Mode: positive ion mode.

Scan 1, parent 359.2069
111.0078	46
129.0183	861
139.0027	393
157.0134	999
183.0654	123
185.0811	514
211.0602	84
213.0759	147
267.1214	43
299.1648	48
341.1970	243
The ion is C18H31O7+. Class: Carboxylic acids and derivatives. tR 9.5 min.
Annotated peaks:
  341.1970 C18H29O6+
  213.0759 C10H13O5+
  185.0811 C9H13O4+
  183.0654 C9H11O4+
  157.0134 C6H5O5+
  129.0183 C5H5O4+
  111.0078 C5H3O3+

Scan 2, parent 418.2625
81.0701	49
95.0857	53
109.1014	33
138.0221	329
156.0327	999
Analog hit: FA 18:2 amide of taurine | [M+H]+ | delta +30.0106 | +CH2O. Ion C21H40NO5S+, neutral C21H39NO5S. The formula is firmer than the structure. tR 9.8 min.
Annotated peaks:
  156.0327 C3H10NO4S+
  138.0221 C3H8NO3S+
  109.1014 C8H13+
  95.0857 C7H11+
  81.0701 C6H9+

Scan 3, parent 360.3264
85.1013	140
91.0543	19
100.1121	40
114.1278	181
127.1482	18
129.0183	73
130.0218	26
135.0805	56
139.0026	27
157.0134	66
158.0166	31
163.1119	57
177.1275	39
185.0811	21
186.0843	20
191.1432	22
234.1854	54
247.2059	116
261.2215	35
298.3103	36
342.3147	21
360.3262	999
The ion is C24H42NO+. tR 9.9 min.
Annotated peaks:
  360.3262 C24H42NO+ precursor
  261.2215 C18H29O+
  247.2059 C17H27O+
  234.1854 C15H24NO+
  191.1432 C13H19O+
  177.1275 C12H17O+
  163.1119 C11H15O+
  135.0805 C9H11O+
  127.1482 C9H19+
  114.1278 C7H16N+
  100.1121 C6H14N+
  91.0543 C7H7+
  85.1013 C6H13+

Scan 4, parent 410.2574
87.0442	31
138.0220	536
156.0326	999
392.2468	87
Likely formula C19H39NO6S ([M+H]+, ion C19H40NO6S+). tR 10.2 min.
Annotated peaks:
  392.2468 C19H38NO5S+
  156.0326 C3H10NO4S+
  138.0220 C3H8NO3S+

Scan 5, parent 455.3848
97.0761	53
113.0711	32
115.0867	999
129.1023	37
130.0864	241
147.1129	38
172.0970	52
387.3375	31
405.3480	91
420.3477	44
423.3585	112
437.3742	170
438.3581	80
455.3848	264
Likely formula C26H50N2O4 ([M+H]+, ion C26H51N2O4+). Class: Carboxylic acids and derivatives. tR 10.2 min.
Annotated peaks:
  455.3848 C26H51N2O4+ precursor
  438.3581 C26H48NO4+
  437.3742 C26H49N2O3+
  423.3585 C25H47N2O3+
  420.3477 C26H46NO3+
  405.3480 C25H45N2O2+
  172.0970 C8H14NO3+
  130.0864 C6H12NO2+
  115.0867 C5H11N2O+
  97.0761 C5H9N2+

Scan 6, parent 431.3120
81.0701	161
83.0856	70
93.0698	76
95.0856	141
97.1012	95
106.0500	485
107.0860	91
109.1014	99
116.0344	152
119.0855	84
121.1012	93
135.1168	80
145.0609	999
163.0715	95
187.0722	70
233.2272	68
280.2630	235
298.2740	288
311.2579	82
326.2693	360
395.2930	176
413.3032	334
Likely formula C22H42N2O6 ([M+H]+, ion C22H43N2O6+). Class: Carboxylic acids and derivatives. tR 10.3 min.
Candidates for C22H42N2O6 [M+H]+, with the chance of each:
  N-3-hydroxy-13-methyl-hexadecanoyl glycyl-serine, CC(C)CCCCCCCCCCCC(O)CC(=O)NCC(=O)NC(CO)C(=O)O, p=30%
  CCCCCCCCCCCCCCC(O)CC(=O)NCC(=O)NC(CO)C(=O)O (in silico), p=3%
  CCCC(C)CCCCCCCCCC(O)CC(=O)NCC(=O)NC(CO)C(=O)O, p=3%
  something else, p=64%
Annotated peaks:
  326.2693 C19H36NO3+
  311.2579 C19H35O3+
  298.2740 C18H36NO2+
  280.2630 C18H34NO+
  233.2272 C17H29+
  187.0722 C7H11N2O4+
  163.0715 C5H11N2O4+
  145.0609 C5H9N2O3+
  135.1168 C10H15+
  121.1012 C9H13+
  119.0855 C9H11+
  116.0344 C4H6NO3+
  109.1014 C8H13+
  107.0860 C8H11+
  106.0500 C3H8NO3+
  97.1012 C7H13+
  95.0856 C7H11+
  93.0698 C7H9+
  83.0856 C6H11+
  81.0701 C6H9+

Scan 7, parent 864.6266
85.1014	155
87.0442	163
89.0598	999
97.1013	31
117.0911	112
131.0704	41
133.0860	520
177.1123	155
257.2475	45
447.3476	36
Likely formula C42H86O16 ([M+NH4]+, ion C42H90NO16+). Class: Organooxygen compounds. tR 10.7 min.
Candidates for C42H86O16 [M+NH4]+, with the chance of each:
  CCCCCCCCCCCCOCCOCCOCCOCCOCCOCCOCCOCCOCCOCCOCCOCCOCCOCCOCCO, p=30%
  something else, p=70%
Annotated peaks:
  257.2475 C16H33O2+
  177.1123 C8H17O4+
  131.0704 C6H11O3+
  117.0911 C6H13O2+
  89.0598 C4H9O2+
  87.0442 C4H7O2+
  85.1014 C6H13+

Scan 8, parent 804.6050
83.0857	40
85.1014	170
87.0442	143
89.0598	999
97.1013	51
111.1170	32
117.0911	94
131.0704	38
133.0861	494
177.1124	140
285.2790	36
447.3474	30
Likely formula C40H82O14 ([M+NH4]+, ion C40H86NO14+). Class: Organooxygen compounds. tR 11.2 min.
Candidates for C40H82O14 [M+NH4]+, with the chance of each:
  CCCCCCCCCCCCCCOCCOCCOCCOCCOCCOCCOCCOCCOCCOCCOCCOCCOCCO, p=49%
  something else, p=51%
Annotated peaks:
  177.1124 C8H17O4+
  117.0911 C6H13O2+
  97.1013 C7H13+
  89.0598 C4H9O2+
  87.0442 C4H7O2+
  85.1014 C6H13+

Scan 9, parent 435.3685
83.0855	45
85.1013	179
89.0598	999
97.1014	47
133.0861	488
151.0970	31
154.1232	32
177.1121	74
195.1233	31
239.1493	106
The ion is C24H51O6+. Class: Organooxygen compounds. tR 11.3 min.
Annotated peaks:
  239.1493 C10H23O6+
  97.1014 C7H13+
  85.1013 C6H13+
  83.0855 C6H11+

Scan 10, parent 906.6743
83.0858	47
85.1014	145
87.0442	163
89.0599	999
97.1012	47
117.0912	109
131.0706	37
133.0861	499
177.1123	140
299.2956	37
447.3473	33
Likely formula C45H92O16 ([M+NH4]+, ion C45H96NO16+). tR 11.4 min.
Candidates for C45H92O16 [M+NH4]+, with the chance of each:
  CCCCCCCCCCCCCCCOCCOCCOCCOCCOCCOCCOCCOCCOCCOCCOCCOCCOCCOCCOCCO, p=22%
  something else, p=78%
Annotated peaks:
  177.1123 C8H17O4+
  117.0912 C6H13O2+
  97.1012 C7H13+
  89.0599 C4H9O2+
  87.0442 C4H7O2+
  85.1014 C6H13+
  83.0858 C6H11+

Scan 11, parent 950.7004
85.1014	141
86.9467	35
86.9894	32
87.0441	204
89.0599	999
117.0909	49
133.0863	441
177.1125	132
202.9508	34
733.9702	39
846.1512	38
Likely formula C47H96O17 ([M+NH4]+, ion C47H100NO17+). Class: Organooxygen compounds. tR 11.4 min.
Candidates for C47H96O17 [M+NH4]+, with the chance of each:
  CCCCCCCCCCCCCCCOCCOCCOCCOCCOCCOCCOCCOCCOCCOCCOCCOCCOCCOCCOCCOCCO, p=29%
  something else, p=71%
Annotated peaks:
  177.1125 C8H17O4+
  117.0909 C6H13O2+
  89.0599 C4H9O2+
  87.0441 C4H7O2+
  85.1014 C6H13+

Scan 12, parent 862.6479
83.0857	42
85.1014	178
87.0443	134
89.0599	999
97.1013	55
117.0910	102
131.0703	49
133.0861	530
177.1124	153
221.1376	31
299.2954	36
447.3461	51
Likely formula C43H88O15 ([M+NH4]+, ion C43H92NO15+). Class: Organooxygen compounds. tR 11.5 min.
Candidates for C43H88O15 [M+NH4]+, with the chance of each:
  CCCCCCCCCCCCCCCOCCOCCOCCOCCOCCOCCOCCOCCOCCOCCOCCOCCOCCOCCO, p=30%
  something else, p=70%
Annotated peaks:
  447.3461 C28H47O4+
  177.1124 C8H17O4+
  131.0703 C6H11O3+
  117.0910 C6H13O2+
  97.1013 C7H13+
  89.0599 C4H9O2+
  87.0443 C4H7O2+
  85.1014 C6H13+
  83.0857 C6H11+

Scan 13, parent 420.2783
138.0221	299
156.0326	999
Likely formula C21H41NO5S ([M+H]+, ion C21H42NO5S+). Class: Fatty Acyls. tR 11.6 min.
Candidates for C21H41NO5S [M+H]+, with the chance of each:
  CCCCCCCCC=CCCCCCCCC(=O)NCC(O)CS(=O)(=O)O (in silico), p=14%
  something else, p=86%
Annotated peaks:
  156.0326 C3H10NO4S+
  138.0221 C3H8NO3S+

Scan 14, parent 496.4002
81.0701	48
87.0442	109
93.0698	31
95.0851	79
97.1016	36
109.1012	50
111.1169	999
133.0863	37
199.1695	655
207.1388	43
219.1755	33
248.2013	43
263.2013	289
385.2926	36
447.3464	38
The ion is C29H54NO5+. tR 11.7 min.
Annotated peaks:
  263.2013 C17H27O2+
  248.2013 C16H26NO+
  207.1388 C13H19O2+
  199.1695 C12H23O2+
  111.1169 C8H15+
  109.1012 C8H13+
  95.0851 C7H11+
  87.0442 C4H7O2+
  81.0701 C6H9+

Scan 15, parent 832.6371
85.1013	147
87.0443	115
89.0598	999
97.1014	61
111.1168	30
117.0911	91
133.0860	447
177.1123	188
Likely formula C42H86O14 ([M+NH4]+, ion C42H90NO14+). Class: Organooxygen compounds. tR 11.8 min.
Candidates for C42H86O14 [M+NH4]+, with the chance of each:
  CCCCCCCCCCCCCCCCOCCOCCOCCOCCOCCOCCOCCOCCOCCOCCOCCOCCOCCO, p=30%
  something else, p=70%
Annotated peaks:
  177.1123 C8H17O4+
  117.0911 C6H13O2+
  97.1014 C7H13+
  89.0598 C4H9O2+
  87.0443 C4H7O2+
  85.1013 C6H13+

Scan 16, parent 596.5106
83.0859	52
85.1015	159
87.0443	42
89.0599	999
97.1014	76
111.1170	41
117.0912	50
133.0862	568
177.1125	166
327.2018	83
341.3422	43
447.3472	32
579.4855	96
Likely formula C32H66O8 ([M+NH4]+, ion C32H70NO8+). Class: Organooxygen compounds. tR 12.6 min.
Candidates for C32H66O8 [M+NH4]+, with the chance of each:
  CCCCCCCCCCCCCCCCCCOCCOCCOCCOCCOCCOCCOCCO, p=51%
  something else, p=49%
Annotated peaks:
  579.4855 C32H67O8+
  327.2018 C14H31O8+
  117.0912 C6H13O2+
  111.1170 C8H15+
  97.1014 C7H13+
  87.0443 C4H7O2+
  85.1015 C6H13+
  83.0859 C6H11+

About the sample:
Source given for the study: environmental samples
Mass spectrometer: Q Exactive
Extract: solid-phase extraction (PPL)
Setting: coral reef, Moorea
Material: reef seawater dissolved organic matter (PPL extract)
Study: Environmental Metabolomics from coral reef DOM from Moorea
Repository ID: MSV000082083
